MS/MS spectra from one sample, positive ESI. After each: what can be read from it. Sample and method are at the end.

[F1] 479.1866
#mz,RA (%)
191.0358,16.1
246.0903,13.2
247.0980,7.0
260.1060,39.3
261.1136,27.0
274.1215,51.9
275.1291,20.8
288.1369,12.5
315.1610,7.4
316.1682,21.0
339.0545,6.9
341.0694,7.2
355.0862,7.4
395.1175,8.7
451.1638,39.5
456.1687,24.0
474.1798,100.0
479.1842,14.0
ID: No annotation. Elutes at 11.3 min.

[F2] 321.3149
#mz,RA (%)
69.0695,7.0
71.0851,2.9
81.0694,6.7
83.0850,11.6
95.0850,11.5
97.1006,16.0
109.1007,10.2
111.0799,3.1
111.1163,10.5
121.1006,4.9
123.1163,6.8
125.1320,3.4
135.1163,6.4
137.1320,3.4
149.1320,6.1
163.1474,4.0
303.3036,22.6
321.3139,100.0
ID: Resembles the [M+H-H2O]+ spectrum of FA 18:1 (m/z 265.2526); the precursor differs by +C4H8. 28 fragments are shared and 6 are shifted. Ion formula C22H41O+. Likely change: C4H8 more (longer chain). Elutes at 11.5 min.
Peak assignments: 69.0695: C5H9+; 71.0851: C5H11+; 81.0694: C6H9+; 83.0850: C6H11+; 95.0850: C7H11+; 97.1006: C7H13+; 109.1007: C8H13+; 111.0799: C7H11O+; 111.1163: C8H15+; 121.1006: C9H13+; 123.1163: C9H15+; 125.1320: C9H17+; 135.1163: C10H15+; 137.1320: C10H17+; 149.1320: C11H17+; 163.1474: C12H19+; 303.3036: C22H39+ (H2O lost); 321.3139: precursor

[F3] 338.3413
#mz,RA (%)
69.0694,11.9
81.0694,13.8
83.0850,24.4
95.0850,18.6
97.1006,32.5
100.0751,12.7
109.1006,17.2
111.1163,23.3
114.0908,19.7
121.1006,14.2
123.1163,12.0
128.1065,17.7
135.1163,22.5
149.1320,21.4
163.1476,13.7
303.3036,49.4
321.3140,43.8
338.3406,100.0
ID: FA 22:1 amide, C22H43NO, [M+H]+ (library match). Elutes at 11.5 min.
Peak assignments: 81.0694: C6H9+; 83.0850: C6H11+; 95.0850: C7H11+; 97.1006: C7H13+; 100.0751: C5H10NO+; 109.1006: C8H13+; 111.1163: C8H15+; 114.0908: C6H12NO+; 121.1006: C9H13+; 123.1163: C9H15+; 128.1065: C7H14NO+; 135.1163: C10H15+; 149.1320: C11H17+; 163.1476: C12H19+; 303.3036: C22H39+ (H2O + NH3 lost); 321.3140: C22H41O+ (NH3 lost); 338.3406: precursor

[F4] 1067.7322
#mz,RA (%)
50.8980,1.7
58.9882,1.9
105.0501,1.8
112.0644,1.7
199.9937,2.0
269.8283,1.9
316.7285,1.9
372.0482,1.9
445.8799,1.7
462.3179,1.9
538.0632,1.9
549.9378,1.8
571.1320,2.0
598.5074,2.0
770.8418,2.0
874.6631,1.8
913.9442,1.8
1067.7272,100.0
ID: Unassigned. Elutes at 11.7 min.

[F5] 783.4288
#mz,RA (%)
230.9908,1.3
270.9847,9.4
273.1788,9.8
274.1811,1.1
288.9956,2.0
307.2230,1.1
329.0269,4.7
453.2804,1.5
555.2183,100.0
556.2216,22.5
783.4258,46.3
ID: Unknown. Elutes at 12.2 min.

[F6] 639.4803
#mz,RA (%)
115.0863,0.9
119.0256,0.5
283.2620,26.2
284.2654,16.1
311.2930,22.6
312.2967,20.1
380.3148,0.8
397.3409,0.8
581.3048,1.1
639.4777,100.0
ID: Unassigned. Elutes at 12.4 min.

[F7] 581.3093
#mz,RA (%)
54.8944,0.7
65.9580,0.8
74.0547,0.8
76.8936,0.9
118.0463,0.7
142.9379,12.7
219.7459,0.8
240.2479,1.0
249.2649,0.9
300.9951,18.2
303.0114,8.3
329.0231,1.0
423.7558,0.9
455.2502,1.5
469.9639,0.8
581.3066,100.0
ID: Unknown. Elutes at 12.4 min.

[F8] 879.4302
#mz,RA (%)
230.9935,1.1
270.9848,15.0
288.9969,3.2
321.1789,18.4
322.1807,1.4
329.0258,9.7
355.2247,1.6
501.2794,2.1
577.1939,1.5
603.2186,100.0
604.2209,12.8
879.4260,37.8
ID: Not annotated. Elutes at 12.5 min.

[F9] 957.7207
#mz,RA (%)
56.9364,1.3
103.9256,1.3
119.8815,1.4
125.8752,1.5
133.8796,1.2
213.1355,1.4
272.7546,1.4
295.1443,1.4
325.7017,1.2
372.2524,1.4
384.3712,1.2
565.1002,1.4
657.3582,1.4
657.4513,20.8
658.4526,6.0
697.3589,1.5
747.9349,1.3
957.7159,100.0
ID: Not annotated. Elutes at 12.8 min.

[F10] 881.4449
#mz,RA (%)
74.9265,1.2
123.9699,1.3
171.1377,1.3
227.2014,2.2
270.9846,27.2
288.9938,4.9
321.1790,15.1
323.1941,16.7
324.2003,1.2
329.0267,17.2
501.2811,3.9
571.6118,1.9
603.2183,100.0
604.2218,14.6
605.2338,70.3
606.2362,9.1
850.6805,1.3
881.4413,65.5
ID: Not annotated. Elutes at 13.0 min.

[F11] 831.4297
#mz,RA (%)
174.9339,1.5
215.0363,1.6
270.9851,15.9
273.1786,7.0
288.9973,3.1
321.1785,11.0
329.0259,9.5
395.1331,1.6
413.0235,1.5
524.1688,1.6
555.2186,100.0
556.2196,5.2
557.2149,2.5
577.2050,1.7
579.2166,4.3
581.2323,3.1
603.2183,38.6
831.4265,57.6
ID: Not annotated. Elutes at 13.5 min.

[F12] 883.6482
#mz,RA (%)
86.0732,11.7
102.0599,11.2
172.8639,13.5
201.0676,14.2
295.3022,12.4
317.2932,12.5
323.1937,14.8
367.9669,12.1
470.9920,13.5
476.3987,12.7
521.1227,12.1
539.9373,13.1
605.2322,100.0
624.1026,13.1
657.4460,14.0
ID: No annotation. Elutes at 13.6 min.

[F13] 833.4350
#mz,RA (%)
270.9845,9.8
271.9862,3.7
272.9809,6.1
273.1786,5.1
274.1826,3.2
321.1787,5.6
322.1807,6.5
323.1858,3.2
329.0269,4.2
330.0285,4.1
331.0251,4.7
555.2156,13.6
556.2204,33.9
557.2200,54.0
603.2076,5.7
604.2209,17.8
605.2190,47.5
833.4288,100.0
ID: No annotation. Elutes at 13.6 min.

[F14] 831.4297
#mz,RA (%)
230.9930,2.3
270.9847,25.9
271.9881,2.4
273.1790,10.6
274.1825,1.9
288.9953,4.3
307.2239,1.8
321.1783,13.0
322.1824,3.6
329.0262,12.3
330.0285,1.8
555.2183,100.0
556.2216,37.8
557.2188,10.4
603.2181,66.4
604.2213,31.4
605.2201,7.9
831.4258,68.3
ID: Not annotated. Elutes at 13.7 min.

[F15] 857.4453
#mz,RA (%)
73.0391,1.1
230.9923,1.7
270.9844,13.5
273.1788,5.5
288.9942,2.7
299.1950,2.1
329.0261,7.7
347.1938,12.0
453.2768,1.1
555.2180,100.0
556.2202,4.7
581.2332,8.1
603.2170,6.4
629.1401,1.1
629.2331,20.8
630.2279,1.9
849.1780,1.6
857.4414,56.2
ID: Not annotated. Elutes at 13.8 min.

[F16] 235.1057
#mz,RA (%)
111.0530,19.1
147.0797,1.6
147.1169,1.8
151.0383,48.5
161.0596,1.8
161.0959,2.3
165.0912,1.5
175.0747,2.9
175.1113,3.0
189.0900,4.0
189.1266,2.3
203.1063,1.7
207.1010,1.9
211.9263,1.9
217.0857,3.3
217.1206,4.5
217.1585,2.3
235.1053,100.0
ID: Not annotated. Elutes at 14.6 min.

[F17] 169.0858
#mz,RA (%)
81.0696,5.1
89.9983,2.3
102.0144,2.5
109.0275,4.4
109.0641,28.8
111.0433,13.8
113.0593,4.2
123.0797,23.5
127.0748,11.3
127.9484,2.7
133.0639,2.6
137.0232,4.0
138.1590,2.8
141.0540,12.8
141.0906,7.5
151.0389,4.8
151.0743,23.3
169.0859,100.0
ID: C9H13O3+; most likely C9H12O3 as [M+H]+. No structure assigned. Elutes at 14.8 min.
Peak assignments: 81.0696: C6H9+ (C3H4O3 lost); 109.0275: C6H5O2+ (C3H8O lost); 109.0641: C7H9O+ (C2H4O2 lost); 111.0433: C6H7O2+ (C3H6O lost); 113.0593: C6H9O2+ (C3H4O lost); 123.0797: C8H11O+ (CH2O2 lost); 127.0748: C7H11O2+ (C2H2O lost); 133.0639: C9H9O+ (2 H2O lost); 141.0540: C7H9O3+ (C2H4 lost); 141.0906: C8H13O2+ (CO lost); 151.0743: C9H11O2+ (H2O lost); 169.0859: precursor
Chance of each structure for C9H12O3 [M+H]+: 3-methyl-2-(3-oxobutyl)-2H-furan-5-one, CC(=O)CCC1OC(=O)C=C1C 0.11; 3,5-dimethyl-5-(2-oxopropyl)furan-2-one, CC(=O)CC1(C)C=C(C)C(=O)O1 0.04; 8-oxaspiro[4.5]decane-7,9-dione, O=C1CC2(CCCC2)CC(=O)O1 0.03; not listed 0.82

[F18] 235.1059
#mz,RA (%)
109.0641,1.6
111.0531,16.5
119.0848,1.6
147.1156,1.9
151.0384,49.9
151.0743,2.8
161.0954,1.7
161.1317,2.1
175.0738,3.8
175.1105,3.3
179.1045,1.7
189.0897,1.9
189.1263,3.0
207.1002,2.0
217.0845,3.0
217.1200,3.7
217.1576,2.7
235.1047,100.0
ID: Unknown. Elutes at 14.8 min.

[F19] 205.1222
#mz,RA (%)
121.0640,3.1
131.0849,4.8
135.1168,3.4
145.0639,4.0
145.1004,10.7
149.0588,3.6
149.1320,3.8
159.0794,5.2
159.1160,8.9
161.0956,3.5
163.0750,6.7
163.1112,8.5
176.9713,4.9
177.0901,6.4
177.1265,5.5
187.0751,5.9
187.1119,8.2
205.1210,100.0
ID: Ion formula C13H17O2+; adduct and structure open. Elutes at 15.0 min.
Peak assignments: 121.0640: C8H9O+ (C5H8O lost); 131.0849: C10H11+ (C3H6O2 lost); 135.1168: C10H15+ (C3H2O2 lost); 145.0639: C10H9O+ (C3H8O lost); 145.1004: C11H13+ (C2H4O2 lost); 149.0588: C9H9O2+ (C4H8 lost); 149.1320: C11H17+ (C2O2 lost); 159.0794: C11H11O+ (C2H6O lost); 159.1160: C12H15+ (CH2O2 lost); 161.0956: C11H13O+ (C2H4O lost); 163.0750: C10H11O2+ (C3H6 lost); 163.1112: C11H15O+ (C2H2O lost); 177.0901: C11H13O2+ (C2H4 lost); 177.1265: C12H17O+ (CO lost); 187.1119: C13H15O+ (H2O lost); 205.1210: precursor

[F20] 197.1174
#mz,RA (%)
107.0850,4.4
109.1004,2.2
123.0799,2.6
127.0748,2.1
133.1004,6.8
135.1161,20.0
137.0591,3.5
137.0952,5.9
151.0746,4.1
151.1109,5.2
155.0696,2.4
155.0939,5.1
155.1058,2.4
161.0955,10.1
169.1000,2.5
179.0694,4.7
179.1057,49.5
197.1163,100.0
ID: Level 3: C11H16O3 | [M+H]+ | Loliolide or isomer | CC1(C)CC(O)CC2(C)OC(=O)C=C12. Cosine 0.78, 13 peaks. Elutes at 15.0 min.
Peak assignments: 107.0850: C8H11+ (C3H6O3 lost); 109.1004: C8H13+ (C3H4O3 lost); 123.0799: C8H11O+ (C3H6O2 lost); 133.1004: C10H13+ (CH2O2 + H2O lost); 135.1161: C10H15+ (CH2O3 lost); 137.0591: C8H9O2+ (C3H8O lost); 137.0952: C9H13O+ (C2H4O2 lost); 151.0746: C9H11O2+ (C2H6O lost); 151.1109: C10H15O+ (CH2O2 lost); 161.0955: C11H13O+ (2 H2O lost); 179.1057: C11H15O2+ (H2O lost); 197.1163: precursor

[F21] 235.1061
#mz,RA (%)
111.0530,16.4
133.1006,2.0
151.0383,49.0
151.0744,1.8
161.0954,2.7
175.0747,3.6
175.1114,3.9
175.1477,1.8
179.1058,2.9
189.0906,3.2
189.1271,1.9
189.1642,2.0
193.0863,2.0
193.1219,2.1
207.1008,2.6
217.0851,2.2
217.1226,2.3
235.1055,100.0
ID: No confident match or formula. Elutes at 15.1 min.

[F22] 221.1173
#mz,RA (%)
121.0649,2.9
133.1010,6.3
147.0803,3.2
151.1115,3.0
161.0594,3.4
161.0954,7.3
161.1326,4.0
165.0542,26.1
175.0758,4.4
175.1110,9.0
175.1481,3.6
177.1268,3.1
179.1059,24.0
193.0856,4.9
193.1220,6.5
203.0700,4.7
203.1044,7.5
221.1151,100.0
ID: Ion formula C13H17O3+; adduct and structure open. Elutes at 15.9 min.
Peak assignments: 121.0649: C8H9O+; 133.1010: C10H13+ (C3H4O3 lost); 147.0803: C10H11O+ (C3H6O2 lost); 151.1115: C10H15O+ (C3H2O2 lost); 161.0594: C10H9O2+ (C3H8O lost); 161.0954: C11H13O+ (C2H4O2 lost); 165.0542: C9H9O3+ (C4H8 lost); 175.1110: C12H15O+ (CH2O2 lost); 177.1268: C12H17O+ (CO2 lost); 179.1059: C11H15O2+ (C2H2O lost); 193.0856: C11H13O3+ (C2H4 lost); 193.1220: C12H17O2+ (CO lost); 221.1151: precursor

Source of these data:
Source given for the study: environmental samples
Acquired on: LTQ Orbitrap Elite
Study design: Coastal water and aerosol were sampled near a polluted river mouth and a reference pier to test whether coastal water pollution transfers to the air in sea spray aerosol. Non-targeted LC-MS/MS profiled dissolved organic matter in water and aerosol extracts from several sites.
Setting: surf zone
Latitude and longitude as deposited: 32.54 N, 117.13 W
Material: seawater or river water
Extract: PPL solid-phase extraction
Method: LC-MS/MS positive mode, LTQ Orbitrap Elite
Site: Border Field
Dataset: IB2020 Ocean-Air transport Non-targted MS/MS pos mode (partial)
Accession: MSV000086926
